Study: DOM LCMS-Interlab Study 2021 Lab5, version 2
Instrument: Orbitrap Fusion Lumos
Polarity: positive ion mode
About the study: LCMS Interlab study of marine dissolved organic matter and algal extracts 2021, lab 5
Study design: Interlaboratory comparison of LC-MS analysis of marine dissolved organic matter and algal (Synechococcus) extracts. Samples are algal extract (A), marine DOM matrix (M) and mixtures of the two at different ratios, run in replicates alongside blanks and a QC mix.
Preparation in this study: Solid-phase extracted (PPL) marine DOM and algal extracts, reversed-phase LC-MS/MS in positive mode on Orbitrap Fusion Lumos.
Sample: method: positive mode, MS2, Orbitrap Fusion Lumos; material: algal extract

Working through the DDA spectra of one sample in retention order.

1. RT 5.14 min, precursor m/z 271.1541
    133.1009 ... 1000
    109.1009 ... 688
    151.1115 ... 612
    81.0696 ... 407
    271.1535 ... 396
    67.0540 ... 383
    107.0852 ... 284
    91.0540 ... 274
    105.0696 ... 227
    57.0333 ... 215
Composition C14H23O5+; not identified further.
Peaks: 271.1535 precursor; 151.1115 C10H15O+ (loss of C4H8O4); 133.1009 C10H13+ (loss of C4H10O5); 109.1009 C8H13+ (loss of C6H10O5); 107.0852 C8H11+ (loss of C6H12O5); 105.0696 C8H9+ (loss of C6H14O5); 91.0540 C7H7+ (loss of C7H16O5); 81.0696 C6H9+ (loss of C8H14O5); 67.0540 C5H7+; 57.0333 C3H5O+

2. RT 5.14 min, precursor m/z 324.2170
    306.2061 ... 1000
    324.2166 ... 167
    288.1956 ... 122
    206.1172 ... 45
Ion C18H30NO4+, likely [M+H]+ of C18H29NO4; structure open.
Peaks: 324.2166 precursor; 306.2061 C18H28NO3+ (loss of H2O); 288.1956 C18H26NO2+ (loss of 2 H2O); 206.1172 C12H16NO2+ (loss of C6H14O2)

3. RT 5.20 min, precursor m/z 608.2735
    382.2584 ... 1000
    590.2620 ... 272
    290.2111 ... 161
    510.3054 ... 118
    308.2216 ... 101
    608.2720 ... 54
Ion C27H48NO10P2+; neutral C27H47NO10P2, RDBE 6; structure open.
Peaks: 608.2720 precursor; 590.2620 C27H46NO9P2+ (loss of H2O); 382.2584 C21H36NO5+; 308.2216 C18H30NO3+; 290.2111 C18H28NO2+

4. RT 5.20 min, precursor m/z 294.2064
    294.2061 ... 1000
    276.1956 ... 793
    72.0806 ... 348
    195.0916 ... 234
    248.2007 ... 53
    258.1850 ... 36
Ion C17H28NO3+, likely [M+H]+ of C17H27NO3; structure open.
Peaks: 294.2061 precursor; 276.1956 C17H26NO2+ (loss of H2O); 258.1850 C17H24NO+ (loss of 2 H2O); 248.2007 C16H26NO+ (loss of CH2O2); 72.0806 C4H10N+

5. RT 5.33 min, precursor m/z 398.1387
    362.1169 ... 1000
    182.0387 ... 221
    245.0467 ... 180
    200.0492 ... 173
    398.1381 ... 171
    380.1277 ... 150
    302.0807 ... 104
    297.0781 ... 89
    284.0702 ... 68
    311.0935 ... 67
Level 4: C25H20NO4+.
Peaks: 398.1381 precursor; 380.1277 C25H18NO3+ (loss of H2O); 362.1169 C25H16NO2+ (loss of 2 H2O); 302.0807 C19H12NO3+ (loss of C6H8O); 284.0702 C19H10NO2+ (loss of C6H10O2)

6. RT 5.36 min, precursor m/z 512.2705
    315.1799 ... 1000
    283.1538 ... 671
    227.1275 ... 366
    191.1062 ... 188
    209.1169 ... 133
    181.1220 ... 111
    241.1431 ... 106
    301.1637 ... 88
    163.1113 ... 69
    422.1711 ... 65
Ion C22H42NO12+, likely [M+NH4]+ of C22H38O12; structure open.
Peaks: 315.1799 C16H27O6+ (loss of C6H15NO6); 301.1637 C15H25O6+; 241.1431 C13H21O4+; 227.1275 C12H19O4+; 209.1169 C12H17O3+; 191.1062 C12H15O2+; 181.1220 C11H17O2+; 163.1113 C11H15O+

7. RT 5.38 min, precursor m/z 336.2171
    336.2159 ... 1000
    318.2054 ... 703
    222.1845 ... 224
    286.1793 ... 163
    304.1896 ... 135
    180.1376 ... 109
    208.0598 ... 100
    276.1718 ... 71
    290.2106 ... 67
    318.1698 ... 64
Ion C19H30NO4+, likely [M+H]+ of C19H29NO4; structure open.
Peaks: 336.2159 precursor; 318.2054 C19H28NO3+ (loss of H2O); 304.1896 C18H26NO3+ (loss of CH4O); 290.2106 C18H28NO2+ (loss of CH2O2); 286.1793 C18H24NO2+ (loss of CH6O2); 276.1718 C17H24O3+•; 222.1845 C14H24NO+ (loss of C5H6O3); 208.0598 C10H10NO4+ (loss of C9H20); 180.1376 C11H18NO+ (loss of C8H12O3)

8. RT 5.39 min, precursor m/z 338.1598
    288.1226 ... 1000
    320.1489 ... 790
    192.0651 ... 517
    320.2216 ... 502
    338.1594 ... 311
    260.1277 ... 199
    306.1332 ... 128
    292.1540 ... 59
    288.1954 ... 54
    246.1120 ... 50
Ion C17H24NO6+, likely [M+H]+ of C17H23NO6; structure open.
Peaks: 338.1594 precursor; 320.1489 C17H22NO5+ (loss of H2O); 306.1332 C16H20NO5+ (loss of CH4O); 292.1540 C16H22NO4+ (loss of CH2O2); 288.1226 C16H18NO4+ (loss of CH6O2); 260.1277 C15H18NO3+ (loss of C2H6O3); 246.1120 C14H16NO3+ (loss of C3H8O3); 192.0651 C10H10NO3+ (loss of C7H14O3)

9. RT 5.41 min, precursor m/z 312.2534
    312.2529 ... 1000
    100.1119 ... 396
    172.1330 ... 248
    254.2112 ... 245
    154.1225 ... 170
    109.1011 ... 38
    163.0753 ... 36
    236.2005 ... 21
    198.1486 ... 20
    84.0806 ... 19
Composition C18H34NO3+; not identified further.
Peaks: 312.2529 precursor; 254.2112 C15H28NO2+ (loss of C3H6O); 236.2005 C15H26NO+ (loss of C3H8O2); 198.1486 C11H20NO2+ (loss of C7H14O); 172.1330 C9H18NO2+ (loss of C9H16O); 163.0753 C10H11O2+ (loss of C8H23NO); 154.1225 C9H16NO+ (loss of C9H18O2); 109.1011 C8H13+; 100.1119 C6H14N+; 84.0806 C5H10N+

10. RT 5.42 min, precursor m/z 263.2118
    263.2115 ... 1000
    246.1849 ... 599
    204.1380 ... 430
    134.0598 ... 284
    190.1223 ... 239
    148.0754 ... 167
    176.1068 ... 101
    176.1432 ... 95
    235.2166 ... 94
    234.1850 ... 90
Composition C16H27N2O+; not identified further.
Peaks: 263.2115 precursor; 246.1849 C16H24NO+ (loss of NH3); 235.2166 C15H27N2+ (loss of CO); 234.1850 C15H24NO+ (loss of CH3N); 204.1380 C13H18NO+ (loss of C3H9N); 190.1223 C12H16NO+ (loss of C4H11N); 176.1432 C12H18N+ (loss of C4H9NO); 176.1068 C11H14NO+ (loss of C5H13N); 148.0754 C9H10NO+ (loss of C7H17N); 134.0598 C8H8NO+ (loss of C8H19N)

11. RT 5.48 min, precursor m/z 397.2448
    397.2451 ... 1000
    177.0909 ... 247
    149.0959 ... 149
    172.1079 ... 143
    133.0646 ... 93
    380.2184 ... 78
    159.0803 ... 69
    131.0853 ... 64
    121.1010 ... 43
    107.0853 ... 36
Tentative composition C19H33N4O5+.
Peaks: 397.2451 precursor; 177.0909 C11H13O2+; 172.1079 C7H14N3O2+; 159.0803 C11H11O+; 149.0959 C10H13O+; 133.0646 C9H9O+; 131.0853 C10H11+; 121.1010 C9H13+; 107.0853 C8H11+

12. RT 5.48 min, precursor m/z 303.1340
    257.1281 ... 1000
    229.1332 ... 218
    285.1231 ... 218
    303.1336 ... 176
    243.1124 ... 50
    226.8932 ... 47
Composition C16H19N2O4+; not identified further.
Peaks: 303.1336 precursor; 285.1231 C16H17N2O3+ (loss of H2O); 257.1281 C15H17N2O2+ (loss of CH2O2); 243.1124 C14H15N2O2+ (loss of C2H4O2); 229.1332 C14H17N2O+ (loss of C2H2O3)

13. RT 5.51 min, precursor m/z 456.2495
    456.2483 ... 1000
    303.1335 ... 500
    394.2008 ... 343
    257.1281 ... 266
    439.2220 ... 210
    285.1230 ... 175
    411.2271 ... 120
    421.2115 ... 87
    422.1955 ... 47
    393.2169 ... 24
Composition C25H34N3O5+; not identified further.
Peaks: 456.2483 precursor; 439.2220 C25H31N2O5+ (loss of NH3); 421.2115 C25H29N2O4+ (loss of H2O + NH3); 411.2271 C24H31N2O4+ (loss of CH3NO); 394.2008 C24H28NO4+ (loss of CH6N2O); 393.2169 C24H29N2O3+ (loss of CH5NO2); 303.1335 C16H19N2O4+ (loss of C9H15NO); 285.1230 C16H17N2O3+ (loss of C9H17NO2); 257.1281 C15H17N2O2+ (loss of C10H17NO3)

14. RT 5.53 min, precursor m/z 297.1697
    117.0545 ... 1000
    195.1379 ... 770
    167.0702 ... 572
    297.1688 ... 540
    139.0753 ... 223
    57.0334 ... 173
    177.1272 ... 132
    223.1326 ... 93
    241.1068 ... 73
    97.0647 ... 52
Tentative composition C16H25O5+.
Peaks: 297.1688 precursor; 241.1068 C12H17O5+ (loss of C4H8); 223.1326 C13H19O3+ (loss of C3H6O2); 195.1379 C12H19O2+ (loss of C4H6O3); 177.1272 C12H17O+ (loss of C4H8O4); 167.0702 C9H11O3+ (loss of C7H14O2); 139.0753 C8H11O2+ (loss of C8H14O3); 117.0545 C5H9O3+ (loss of C11H16O2); 97.0647 C6H9O+; 57.0334 C3H5O+

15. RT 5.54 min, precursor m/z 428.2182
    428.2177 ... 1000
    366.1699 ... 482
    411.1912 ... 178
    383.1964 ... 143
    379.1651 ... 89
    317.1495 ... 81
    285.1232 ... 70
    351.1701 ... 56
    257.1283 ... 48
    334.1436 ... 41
Composition C23H30N3O5+; not identified further.
Peaks: 428.2177 precursor; 411.1912 C23H27N2O5+ (loss of NH3); 383.1964 C22H27N2O4+ (loss of CH3NO); 379.1651 C22H23N2O4+ (loss of CH7NO); 366.1699 C22H24NO4+ (loss of CH6N2O); 351.1701 C21H23N2O3+ (loss of C2H7NO2); 334.1436 C21H20NO3+ (loss of C2H10N2O2); 317.1495 C17H21N2O4+ (loss of C6H9NO); 285.1232 C16H17N2O3+ (loss of C7H13NO2); 257.1283 C15H17N2O2+ (loss of C8H13NO3)

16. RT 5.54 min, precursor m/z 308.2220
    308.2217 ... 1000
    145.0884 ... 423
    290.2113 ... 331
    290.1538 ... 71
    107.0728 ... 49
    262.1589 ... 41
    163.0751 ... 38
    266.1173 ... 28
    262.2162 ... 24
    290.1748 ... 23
Ion C18H30NO3+, likely [M+H]+ of C18H29NO3; structure open.
Peaks: 308.2217 precursor; 290.2113 C18H28NO2+ (loss of H2O); 262.2162 C17H28NO+ (loss of CH2O2); 163.0751 C10H11O2+ (loss of C8H19NO); 145.0884 C10H11N+•; 107.0728 C7H9N+•

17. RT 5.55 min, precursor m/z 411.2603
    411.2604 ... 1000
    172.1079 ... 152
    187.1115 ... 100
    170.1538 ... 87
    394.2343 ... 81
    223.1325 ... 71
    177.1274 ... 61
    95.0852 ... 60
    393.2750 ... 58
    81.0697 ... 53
Tentative composition C20H35N4O5+.
Peaks: 411.2604 precursor; 223.1325 C13H19O3+ (loss of C7H16N4O2); 187.1115 C13H15O+; 177.1274 C12H17O+; 172.1079 C7H14N3O2+; 170.1538 C10H20NO+; 95.0852 C7H11+; 81.0697 C6H9+

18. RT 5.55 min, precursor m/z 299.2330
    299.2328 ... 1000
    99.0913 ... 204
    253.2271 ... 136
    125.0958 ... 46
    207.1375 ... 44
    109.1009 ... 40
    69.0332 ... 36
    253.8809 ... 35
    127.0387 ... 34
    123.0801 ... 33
Ion C16H31N2O3+, likely [M+H]+ of C16H30N2O3; structure open.
Peaks: 299.2328 precursor; 253.2271 C15H29N2O+ (loss of CH2O2); 207.1375 C13H19O2+ (loss of C3H12N2O); 127.0387 C6H7O3+ (loss of C10H24N2); 125.0958 C8H13O+ (loss of C8H18N2O2); 123.0801 C8H11O+ (loss of C8H20N2O2); 109.1009 C8H13+ (loss of C8H18N2O3); 99.0913 C5H11N2+; 69.0332 C4H5O+

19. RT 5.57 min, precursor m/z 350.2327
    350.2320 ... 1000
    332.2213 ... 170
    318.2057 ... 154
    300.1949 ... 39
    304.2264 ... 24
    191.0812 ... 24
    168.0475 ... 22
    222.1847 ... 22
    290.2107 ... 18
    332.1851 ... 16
Composition C20H32NO4+; not identified further.
Peaks: 350.2320 precursor; 332.2213 C20H30NO3+ (loss of H2O); 318.2057 C19H28NO3+ (loss of CH4O); 304.2264 C19H30NO2+ (loss of CH2O2); 300.1949 C19H26NO2+ (loss of CH6O2); 290.2107 C18H28NO2+ (loss of C2H4O2); 222.1847 C14H24NO+ (loss of C6H8O3)

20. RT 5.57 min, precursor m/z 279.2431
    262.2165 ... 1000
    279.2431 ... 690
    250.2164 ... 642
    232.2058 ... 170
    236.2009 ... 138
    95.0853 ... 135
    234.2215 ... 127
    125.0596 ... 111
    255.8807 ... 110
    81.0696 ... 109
Best formula C17H30N2O as [M+H]+; not identified further.
Peaks: 279.2431 precursor; 262.2165 C17H28NO+ (loss of NH3); 250.2164 C16H28NO+ (loss of CH3N); 236.2009 C15H26NO+ (loss of C2H5N); 234.2215 C16H28N+ (loss of CH3NO); 232.2058 C16H26N+ (loss of CH5NO); 95.0853 C7H11+ (loss of C10H20N2O); 81.0696 C6H9+ (loss of C11H22N2O)

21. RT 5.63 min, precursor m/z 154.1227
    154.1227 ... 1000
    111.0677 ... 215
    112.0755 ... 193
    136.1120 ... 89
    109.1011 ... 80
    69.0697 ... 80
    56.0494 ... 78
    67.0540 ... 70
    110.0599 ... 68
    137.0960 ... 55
Composition C9H16NO+; not identified further.
Peaks: 154.1227 precursor; 137.0960 C9H13O+ (loss of NH3); 136.1120 C9H14N+ (loss of H2O); 112.0755 C6H10NO+ (loss of C3H6); 110.0599 C6H8NO+ (loss of C3H8); 109.1011 C8H13+ (loss of CH3NO); 69.0697 C5H9+ (loss of C4H7NO); 67.0540 C5H7+ (loss of C4H9NO); 56.0494 C3H6N+ (loss of C6H10O)

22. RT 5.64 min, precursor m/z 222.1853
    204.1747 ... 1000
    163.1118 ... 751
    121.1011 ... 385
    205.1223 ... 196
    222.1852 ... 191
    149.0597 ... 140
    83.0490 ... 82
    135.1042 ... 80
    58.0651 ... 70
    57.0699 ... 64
Ion C14H24NO+, likely [M+H]+ of C14H23NO; structure open.
Peaks: 222.1852 precursor; 204.1747 C14H22N+ (loss of H2O); 163.1118 C11H15O+ (loss of C3H9N); 121.1011 C9H13+ (loss of C5H11NO); 83.0490 C5H7O+ (loss of C9H17N); 58.0651 C3H8N+ (loss of C11H16O); 57.0699 C4H9+ (loss of C10H15NO)

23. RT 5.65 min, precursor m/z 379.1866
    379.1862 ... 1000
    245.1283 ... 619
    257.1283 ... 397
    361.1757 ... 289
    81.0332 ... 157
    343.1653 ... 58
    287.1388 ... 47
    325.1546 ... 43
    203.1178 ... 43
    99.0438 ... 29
Ion C19H27N2O6+, likely [M+H]+ of C19H26N2O6; structure open.
Peaks: 379.1862 precursor; 361.1757 C19H25N2O5+ (loss of H2O); 343.1653 C19H23N2O4+ (loss of 2 H2O); 325.1546 C19H21N2O3+ (loss of 3 H2O); 287.1388 C16H19N2O3+ (loss of C3H8O3); 257.1283 C15H17N2O2+ (loss of C4H10O4); 245.1283 C14H17N2O2+ (loss of C5H10O4); 203.1178 C12H15N2O+ (loss of C7H12O5); 99.0438 C5H7O2+; 81.0332 C5H5O+
Chance of each structure for C19H26N2O6 [M+H]+: 0.43 Cc1cc2c3c(c1C)C(C)CCn3c(=O)c(=O)n2CC(O)C(O)C(O)CO; 0.05 CC(O)C(O)C(O)C(O)C1N2CC3(C)CN1CC1(C=C(C=O)C(=O)C=C31)C2 (in silico); 0.52 something else

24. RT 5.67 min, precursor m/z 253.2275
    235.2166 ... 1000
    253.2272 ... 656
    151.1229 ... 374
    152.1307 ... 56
Ion C15H29N2O+, likely [M+H]+ of C15H28N2O; structure open.
Peaks: 253.2272 precursor; 235.2166 C15H27N2+ (loss of H2O); 151.1229 C9H15N2+ (loss of C6H14O)

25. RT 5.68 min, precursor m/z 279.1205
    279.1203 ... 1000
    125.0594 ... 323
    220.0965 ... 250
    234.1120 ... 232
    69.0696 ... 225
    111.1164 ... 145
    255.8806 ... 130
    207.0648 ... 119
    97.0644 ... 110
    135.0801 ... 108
Composition C13H20NaO5+; not identified further. This ion alone may not settle the call.
Peaks: 279.1203 precursor; 135.0801 C9H11O+ (loss of C4H9NaO4); 125.0594 C7H9O2+ (loss of C6H11NaO3); 111.1164 C8H15+ (loss of C5H5NaO5); 97.0644 C6H9O+ (loss of C7H11NaO4); 69.0696 C5H9+

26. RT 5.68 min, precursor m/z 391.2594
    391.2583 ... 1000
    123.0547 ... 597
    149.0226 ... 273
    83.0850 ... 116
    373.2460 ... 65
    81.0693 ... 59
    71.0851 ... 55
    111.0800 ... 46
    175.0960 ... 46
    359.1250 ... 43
Ion C22H35N2O4+, likely [M+H]+ of C22H34N2O4; structure open.
Peaks: 391.2583 precursor; 175.0960 C8H15O4+; 149.0226 C8H5O3+; 123.0547 C6H7N2O+; 111.0800 C7H11O+; 83.0850 C6H11+; 81.0693 C6H9+; 71.0851 C5H11+

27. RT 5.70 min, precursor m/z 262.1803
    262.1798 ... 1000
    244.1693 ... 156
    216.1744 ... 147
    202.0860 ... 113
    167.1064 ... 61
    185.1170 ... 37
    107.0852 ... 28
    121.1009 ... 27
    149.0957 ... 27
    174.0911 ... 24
Composition C16H24NO2+; not identified further.
Peaks: 262.1798 precursor; 244.1693 C16H22NO+ (loss of H2O); 216.1744 C15H22N+ (loss of CH2O2); 174.0911 C11H12NO+ (loss of C5H12O); 167.1064 C10H15O2+ (loss of C6H9N); 149.0957 C10H13O+ (loss of C6H11NO); 121.1009 C9H13+ (loss of C7H11NO2); 107.0852 C8H11+ (loss of C8H13NO2)

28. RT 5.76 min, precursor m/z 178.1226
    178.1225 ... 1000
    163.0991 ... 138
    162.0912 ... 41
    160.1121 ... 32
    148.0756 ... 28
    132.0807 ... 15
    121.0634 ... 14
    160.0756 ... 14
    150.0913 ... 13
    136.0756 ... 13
Ion C11H16NO+, likely [M+H]+ of C11H15NO; structure open.
Peaks: 178.1225 precursor; 163.0991 C10H13NO+•; 162.0912 C10H12NO+ (loss of CH4); 160.1121 C11H14N+ (loss of H2O); 150.0913 C9H12NO+ (loss of C2H4); 148.0756 C9H10NO+ (loss of C2H6); 136.0756 C8H10NO+ (loss of C3H6); 132.0807 C9H10N+ (loss of C2H6O)

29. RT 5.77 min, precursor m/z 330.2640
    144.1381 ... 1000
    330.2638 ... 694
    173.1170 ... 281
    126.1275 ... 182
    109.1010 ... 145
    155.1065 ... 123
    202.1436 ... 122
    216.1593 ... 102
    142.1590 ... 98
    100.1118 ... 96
Composition C18H36NO4+; not identified further.
Peaks: 330.2638 precursor; 216.1593 C11H22NO3+ (loss of C7H14O); 202.1436 C10H20NO3+ (loss of C8H16O); 173.1170 C9H17O3+ (loss of C9H19NO); 155.1065 C9H15O2+ (loss of C9H21NO2); 144.1381 C8H18NO+ (loss of C10H18O3); 142.1590 C9H20N+ (loss of C9H16O4); 126.1275 C8H16N+; 109.1010 C8H13+; 100.1118 C6H14N+

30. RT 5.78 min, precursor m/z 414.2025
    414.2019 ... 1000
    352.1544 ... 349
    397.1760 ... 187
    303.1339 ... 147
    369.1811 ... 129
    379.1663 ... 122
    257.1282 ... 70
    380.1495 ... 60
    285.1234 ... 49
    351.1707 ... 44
Composition C22H28N3O5+; not identified further.
Peaks: 414.2019 precursor; 397.1760 C22H25N2O5+ (loss of NH3); 352.1544 C21H22NO4+ (loss of CH6N2O); 303.1339 C16H19N2O4+ (loss of C6H9NO); 285.1234 C16H17N2O3+ (loss of C6H11NO2); 257.1282 C15H17N2O2+ (loss of C7H11NO3)

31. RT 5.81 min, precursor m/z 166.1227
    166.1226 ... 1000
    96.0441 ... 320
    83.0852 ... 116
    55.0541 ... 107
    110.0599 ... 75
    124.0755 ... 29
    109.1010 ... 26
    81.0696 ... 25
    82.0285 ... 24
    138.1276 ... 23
Composition C10H16NO+; not identified further.
Peaks: 166.1226 precursor; 138.1276 C9H16N+ (loss of CO); 124.0755 C7H10NO+ (loss of C3H6); 110.0599 C6H8NO+ (loss of C4H8); 109.1010 C8H13+ (loss of C2H3NO); 96.0441 C5H6NO+ (loss of C5H10); 83.0852 C6H11+ (loss of C4H5NO); 82.0285 C4H4NO+ (loss of C6H12); 81.0696 C6H9+ (loss of C4H7NO); 55.0541 C4H7+ (loss of C6H9NO)

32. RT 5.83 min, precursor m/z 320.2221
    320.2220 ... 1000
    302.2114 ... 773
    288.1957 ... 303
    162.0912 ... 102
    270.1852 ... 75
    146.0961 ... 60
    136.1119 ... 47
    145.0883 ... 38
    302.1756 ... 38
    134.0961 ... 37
Composition C19H30NO3+; not identified further.
Peaks: 320.2220 precursor; 302.2114 C19H28NO2+ (loss of H2O); 288.1957 C18H26NO2+ (loss of CH4O); 270.1852 C18H24NO+ (loss of CH6O2); 162.0912 C10H12NO+ (loss of C9H18O2); 146.0961 C10H12N+ (loss of C9H18O3); 136.1119 C9H14N+ (loss of C10H16O3); 134.0961 C9H12N+ (loss of C10H18O3)

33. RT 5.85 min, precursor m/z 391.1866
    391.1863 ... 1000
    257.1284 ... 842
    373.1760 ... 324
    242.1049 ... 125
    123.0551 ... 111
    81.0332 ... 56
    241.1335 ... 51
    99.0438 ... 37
Ion C20H27N2O6+, likely [M+H]+ of C20H26N2O6; structure open.
Peaks: 391.1863 precursor; 373.1760 C20H25N2O5+ (loss of H2O); 257.1284 C15H17N2O2+ (loss of C5H10O4); 242.1049 C14H14N2O2+•; 241.1335 C15H17N2O+ (loss of C5H10O5); 123.0551 C6H7N2O+; 99.0438 C5H7O2+; 81.0332 C5H5O+

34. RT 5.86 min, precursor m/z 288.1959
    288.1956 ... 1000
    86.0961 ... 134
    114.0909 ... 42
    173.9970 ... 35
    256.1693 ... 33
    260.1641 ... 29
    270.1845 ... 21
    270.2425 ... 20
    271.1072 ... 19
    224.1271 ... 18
Composition C18H26NO2+; not identified further.
Peaks: 288.1956 precursor; 270.1845 C18H24NO+ (loss of H2O); 260.1641 C16H22NO2+ (loss of C2H4); 256.1693 C17H22NO+ (loss of CH4O); 114.0909 C6H12NO+ (loss of C12H14O); 86.0961 C5H12N+

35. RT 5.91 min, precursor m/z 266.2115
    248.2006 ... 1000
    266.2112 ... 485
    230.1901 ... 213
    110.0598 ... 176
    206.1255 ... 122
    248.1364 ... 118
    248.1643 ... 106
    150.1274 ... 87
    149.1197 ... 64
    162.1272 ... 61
Composition C16H28NO2+; not identified further.
Peaks: 266.2112 precursor; 248.2006 C16H26NO+ (loss of H2O); 230.1901 C16H24N+ (loss of 2 H2O); 162.1272 C11H16N+ (loss of C5H12O2); 150.1274 C10H16N+ (loss of C6H12O2); 110.0598 C6H8NO+ (loss of C10H20O)

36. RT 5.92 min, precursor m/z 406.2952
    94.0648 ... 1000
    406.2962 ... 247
Tentative composition C24H40NO4+.
Peaks: 406.2962 precursor; 94.0648 C6H8N+

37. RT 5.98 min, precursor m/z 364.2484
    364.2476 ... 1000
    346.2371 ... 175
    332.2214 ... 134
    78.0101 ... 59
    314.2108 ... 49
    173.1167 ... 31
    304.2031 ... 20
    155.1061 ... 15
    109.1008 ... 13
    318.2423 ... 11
Ion C21H34NO4+, likely [M+H]+ of C21H33NO4; structure open.
Peaks: 364.2476 precursor; 346.2371 C21H32NO3+ (loss of H2O); 332.2214 C20H30NO3+ (loss of CH4O); 318.2423 C20H32NO2+ (loss of CH2O2); 314.2108 C20H28NO2+ (loss of CH6O2); 304.2031 C19H28O3+•; 173.1167 C9H17O3+ (loss of C12H17NO); 155.1061 C9H15O2+; 109.1008 C8H13+

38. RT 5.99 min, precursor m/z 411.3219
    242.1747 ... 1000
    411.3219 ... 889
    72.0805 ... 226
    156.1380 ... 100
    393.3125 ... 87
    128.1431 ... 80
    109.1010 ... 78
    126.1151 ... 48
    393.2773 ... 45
Tentative composition C23H43N2O4+.
Peaks: 411.3219 precursor; 242.1747 C13H24NO3+ (loss of C10H19NO); 156.1380 C9H18NO+; 128.1431 C8H18N+; 109.1010 C8H13+; 72.0805 C4H10N+
